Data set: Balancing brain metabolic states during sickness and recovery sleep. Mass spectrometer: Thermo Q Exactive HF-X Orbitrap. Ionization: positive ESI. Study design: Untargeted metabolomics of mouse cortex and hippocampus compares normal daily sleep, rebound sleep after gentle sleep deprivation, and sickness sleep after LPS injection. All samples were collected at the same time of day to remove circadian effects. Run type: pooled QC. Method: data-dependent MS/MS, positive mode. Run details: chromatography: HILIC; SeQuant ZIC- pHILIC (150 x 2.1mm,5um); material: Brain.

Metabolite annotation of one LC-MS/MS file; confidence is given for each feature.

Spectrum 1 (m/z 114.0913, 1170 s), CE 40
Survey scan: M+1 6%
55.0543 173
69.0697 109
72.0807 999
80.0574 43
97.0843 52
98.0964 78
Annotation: The ion is C6H12NO+.
Annotated peaks: 72.0807 = C4H10N+ (loss of C2H2O); 69.0697 = C5H9+ (loss of CH3NO); 55.0543 = C4H7+ (loss of C2H5NO)

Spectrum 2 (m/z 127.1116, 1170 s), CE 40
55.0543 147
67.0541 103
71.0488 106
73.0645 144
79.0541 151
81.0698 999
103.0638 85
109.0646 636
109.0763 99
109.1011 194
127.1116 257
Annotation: The ion is C8H15O+. May be an in-source fragment.
Annotated peaks: 127.1116 = precursor; 109.1011 = C8H13+ (loss of H2O); 81.0698 = C6H9+ (loss of C2H6O); 79.0541 = C6H7+ (loss of C2H8O); 73.0645 = C4H9O+ (loss of C4H6); 71.0488 = C4H7O+ (loss of C4H8); 67.0541 = C5H7+ (loss of C3H8O); 55.0543 = C4H7+ (loss of C4H8O)

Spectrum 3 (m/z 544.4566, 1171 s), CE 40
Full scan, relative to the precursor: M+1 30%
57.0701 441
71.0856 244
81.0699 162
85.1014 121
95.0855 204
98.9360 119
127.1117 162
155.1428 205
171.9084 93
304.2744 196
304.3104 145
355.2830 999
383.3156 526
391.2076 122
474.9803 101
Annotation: C31H62NO6+; most likely C31H58O6 as [M+NH4]+. No structure assigned. Class: Glycerolipids.
Annotated peaks: 383.3156 = C23H43O4+; 355.2830 = C21H39O4+; 155.1428 = C10H19O+; 127.1117 = C8H15O+; 95.0855 = C7H11+; 85.1014 = C6H13+; 81.0699 = C6H9+; 71.0856 = C5H11+; 57.0701 = C4H9+

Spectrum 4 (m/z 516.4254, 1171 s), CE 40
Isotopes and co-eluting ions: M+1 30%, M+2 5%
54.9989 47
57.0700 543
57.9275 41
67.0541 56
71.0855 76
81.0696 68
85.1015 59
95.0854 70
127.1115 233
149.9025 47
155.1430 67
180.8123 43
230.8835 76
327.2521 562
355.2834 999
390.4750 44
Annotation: C29H58NO6+; most likely C29H54O6 as [M+NH4]+. No structure assigned. Class: Glycerolipids.
Annotated peaks: 355.2834 = C21H39O4+; 327.2521 = C19H35O4+; 155.1430 = C10H19O+; 127.1115 = C8H15O+; 95.0854 = C7H11+; 85.1015 = C6H13+; 81.0696 = C6H9+; 71.0855 = C5H11+; 67.0541 = C5H7+; 57.0700 = C4H9+

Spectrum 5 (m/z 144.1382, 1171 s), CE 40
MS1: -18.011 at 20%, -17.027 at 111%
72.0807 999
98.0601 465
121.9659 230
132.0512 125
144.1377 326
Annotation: The ion is C8H18NO+.
Annotated peaks: 144.1377 = precursor; 72.0807 = C4H10N+ (loss of C4H8O)

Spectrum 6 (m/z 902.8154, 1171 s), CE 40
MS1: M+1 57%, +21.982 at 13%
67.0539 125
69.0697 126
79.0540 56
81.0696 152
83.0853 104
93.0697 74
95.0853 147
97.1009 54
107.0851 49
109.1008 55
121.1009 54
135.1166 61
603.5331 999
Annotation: triacylglycerol; TG 54:3; C57H104O6; [M+NH4]+.
Annotated peaks: 603.5331 = C39H71O4+; 135.1166 = C10H15+; 121.1009 = C9H13+; 109.1008 = C8H13+; 107.0851 = C8H11+; 97.1009 = C7H13+; 95.0853 = C7H11+; 93.0697 = C7H9+; 83.0853 = C6H11+; 81.0696 = C6H9+; 79.0540 = C6H7+; 69.0697 = C5H9+; 67.0539 = C5H7+

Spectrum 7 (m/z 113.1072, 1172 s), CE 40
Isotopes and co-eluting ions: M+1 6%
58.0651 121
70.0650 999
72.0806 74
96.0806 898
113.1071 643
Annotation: The ion is C6H13N2+.
Annotated peaks: 113.1071 = precursor; 96.0806 = C6H10N+ (loss of NH3); 72.0806 = C4H10N+ (loss of C2H3N); 70.0650 = C4H8N+ (loss of C2H5N); 58.0651 = C3H8N+ (loss of C3H5N)

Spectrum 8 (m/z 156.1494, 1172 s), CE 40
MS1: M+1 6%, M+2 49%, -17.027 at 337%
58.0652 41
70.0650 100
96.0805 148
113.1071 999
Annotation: C8H18N3+; most likely C8H17N3 as [M+H]+. No structure assigned.
Annotated peaks: 113.1071 = C6H13N2+ (loss of C2H5N); 96.0805 = C6H10N+ (loss of C2H8N2); 70.0650 = C4H8N+ (loss of C4H10N2); 58.0652 = C3H8N+ (loss of C5H10N2)
Ranked candidates for C8H17N3 [M+H]+: 1-[2-(aziridin-1-yl)ethyl]piperazine, C1CN(CCN2CC2)CCN1 0.10; something else 0.90

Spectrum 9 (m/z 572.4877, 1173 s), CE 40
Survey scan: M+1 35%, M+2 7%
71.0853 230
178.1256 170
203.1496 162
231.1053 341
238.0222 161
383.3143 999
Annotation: Level 3: TG 30:0 | C33H62O6 | [M+NH4]+.
Annotated peaks: 383.3143 = C23H43O4+; 71.0853 = C5H11+

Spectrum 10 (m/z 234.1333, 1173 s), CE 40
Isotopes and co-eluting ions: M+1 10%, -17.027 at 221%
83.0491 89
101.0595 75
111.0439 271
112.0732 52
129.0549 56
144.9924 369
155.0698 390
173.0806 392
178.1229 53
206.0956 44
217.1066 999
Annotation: The ion is C10H20NO5+.
Annotated peaks: 217.1066 = C10H17O5+ (loss of NH3); 173.0806 = C8H13O4+ (loss of C2H7NO); 155.0698 = C8H11O3+ (loss of C2H9NO2); 129.0549 = C6H9O3+; 111.0439 = C6H7O2+; 101.0595 = C5H9O2+; 83.0491 = C5H7O+

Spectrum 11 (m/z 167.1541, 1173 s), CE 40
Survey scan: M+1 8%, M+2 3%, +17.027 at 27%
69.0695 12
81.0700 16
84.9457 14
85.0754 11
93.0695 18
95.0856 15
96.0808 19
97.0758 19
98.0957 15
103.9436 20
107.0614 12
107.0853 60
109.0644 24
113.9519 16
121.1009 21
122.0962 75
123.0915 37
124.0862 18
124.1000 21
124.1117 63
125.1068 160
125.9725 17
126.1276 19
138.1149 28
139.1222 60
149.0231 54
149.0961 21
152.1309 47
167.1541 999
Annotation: The ion is C10H19N2+.
Annotated peaks: 167.1541 = precursor; 139.1222 = C8H15N2+ (loss of C2H4); 126.1276 = C8H16N+ (loss of C2H3N); 125.1068 = C7H13N2+ (loss of C3H6); 124.1117 = C8H14N+ (loss of C2H5N); 123.0915 = C7H11N2+ (loss of C3H8); 122.0962 = C8H12N+ (loss of C2H7N); 121.1009 = C9H13+ (loss of CH6N2); 107.0853 = C8H11+ (loss of C2H8N2); 98.0957 = C6H12N+ (loss of C4H7N); 97.0758 = C5H9N2+ (loss of C5H10); 96.0808 = C6H10N+ (loss of C4H9N); 95.0856 = C7H11+ (loss of C3H8N2); 93.0695 = C7H9+ (loss of C3H10N2); 85.0754 = C4H9N2+ (loss of C6H10); 81.0700 = C6H9+ (loss of C4H10N2); 69.0695 = C5H9+ (loss of C5H10N2)

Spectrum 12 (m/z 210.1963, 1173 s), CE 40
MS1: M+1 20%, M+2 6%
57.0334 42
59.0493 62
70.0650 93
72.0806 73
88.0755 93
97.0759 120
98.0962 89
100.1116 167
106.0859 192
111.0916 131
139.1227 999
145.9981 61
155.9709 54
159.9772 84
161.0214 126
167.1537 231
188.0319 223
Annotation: The ion is C12H24N3+.
Annotated peaks: 167.1537 = C10H19N2+ (loss of C2H5N); 139.1227 = C8H15N2+ (loss of C4H9N); 111.0916 = C6H11N2+ (loss of C6H13N); 100.1116 = C6H14N+; 98.0962 = C6H12N+; 97.0759 = C5H9N2+; 72.0806 = C4H10N+; 70.0650 = C4H8N+

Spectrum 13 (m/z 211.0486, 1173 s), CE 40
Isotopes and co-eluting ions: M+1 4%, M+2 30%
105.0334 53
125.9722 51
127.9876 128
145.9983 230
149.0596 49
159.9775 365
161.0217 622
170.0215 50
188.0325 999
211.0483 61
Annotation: Unassigned.

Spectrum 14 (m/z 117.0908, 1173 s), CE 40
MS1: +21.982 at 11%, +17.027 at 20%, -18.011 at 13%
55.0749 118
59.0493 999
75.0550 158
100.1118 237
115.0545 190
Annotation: The ion is C6H13O2+.
Annotated peaks: 59.0493 = C3H7O+ (loss of C3H6O)

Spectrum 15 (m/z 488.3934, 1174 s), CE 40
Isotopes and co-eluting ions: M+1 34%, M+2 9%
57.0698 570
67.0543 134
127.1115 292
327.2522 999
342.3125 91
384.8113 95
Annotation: Tentative composition C27H54NO6+.
Annotated peaks: 327.2522 = C19H35O4+; 127.1115 = C8H15O+; 67.0543 = C5H7+; 57.0698 = C4H9+

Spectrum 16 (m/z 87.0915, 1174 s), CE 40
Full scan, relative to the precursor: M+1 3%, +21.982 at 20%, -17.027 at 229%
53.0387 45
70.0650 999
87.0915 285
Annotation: The ion is C4H11N2+. This ion alone may not settle the call.
Annotated peaks: 87.0915 = precursor; 70.0650 = C4H8N+ (loss of NH3)

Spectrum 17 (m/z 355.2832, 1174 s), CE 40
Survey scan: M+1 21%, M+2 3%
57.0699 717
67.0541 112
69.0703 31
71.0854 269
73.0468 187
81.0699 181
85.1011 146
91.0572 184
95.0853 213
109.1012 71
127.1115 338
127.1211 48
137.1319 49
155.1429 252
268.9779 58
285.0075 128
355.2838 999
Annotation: The ion is C21H39O4+. May be an in-source fragment.
Annotated peaks: 355.2838 = precursor; 155.1429 = C10H19O+; 137.1319 = C10H17+; 127.1115 = C8H15O+; 109.1012 = C8H13+; 95.0853 = C7H11+; 85.1011 = C6H13+; 81.0699 = C6H9+; 71.0854 = C5H11+; 69.0703 = C5H9+; 67.0541 = C5H7+; 57.0699 = C4H9+

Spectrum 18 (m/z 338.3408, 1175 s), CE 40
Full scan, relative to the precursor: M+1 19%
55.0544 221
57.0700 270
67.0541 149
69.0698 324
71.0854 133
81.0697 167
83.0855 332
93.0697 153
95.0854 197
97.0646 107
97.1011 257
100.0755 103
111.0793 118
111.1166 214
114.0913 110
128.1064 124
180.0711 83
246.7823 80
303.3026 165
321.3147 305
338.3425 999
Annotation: C22H43NO, [M+H]+: FA 22:1 amide or an isomer (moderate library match). Double-bond position and branching are not determined. Class: fatty acid amide.
Annotated peaks: 338.3425 = precursor; 321.3147 = C22H41O+ (loss of NH3); 128.1064 = C7H14NO+; 114.0913 = C6H12NO+; 111.1166 = C8H15+; 111.0793 = C7H11O+; 100.0755 = C5H10NO+; 97.1011 = C7H13+; 97.0646 = C6H9O+; 95.0854 = C7H11+; 93.0697 = C7H9+; 83.0855 = C6H11+; 81.0697 = C6H9+; 71.0854 = C5H11+; 69.0698 = C5H9+; 67.0541 = C5H7+; 57.0700 = C4H9+; 55.0544 = C4H7+
